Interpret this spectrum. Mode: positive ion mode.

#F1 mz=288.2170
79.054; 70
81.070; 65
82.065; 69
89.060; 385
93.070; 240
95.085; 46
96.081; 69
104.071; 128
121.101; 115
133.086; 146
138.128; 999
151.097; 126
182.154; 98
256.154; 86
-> Composition C15H30NO4+; not identified further. Confidence 0.97. Retention time: 429 s.
Annotated peaks: 79.054 = C6H7+ | 81.070 = C6H9+ | 82.065 = C5H8N+ | 93.070 = C7H9+ (loss of C8H21NO4) | 95.085 = C7H11+ (loss of C8H19NO4) | 96.081 = C6H10N+ (loss of C9H20O4) | 104.071 = C4H10NO2+ (loss of C11H20O2) | 121.101 = C9H13+ (loss of C6H17NO4) | 138.128 = C9H16N+ (loss of C6H14O4) | 151.097 = C6H15O4+ (loss of C9H15N) | 182.154 = C11H20NO+ (loss of C4H10O3)

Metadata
Source given for the study: environmental samples
MS platform: Q Exactive
Material: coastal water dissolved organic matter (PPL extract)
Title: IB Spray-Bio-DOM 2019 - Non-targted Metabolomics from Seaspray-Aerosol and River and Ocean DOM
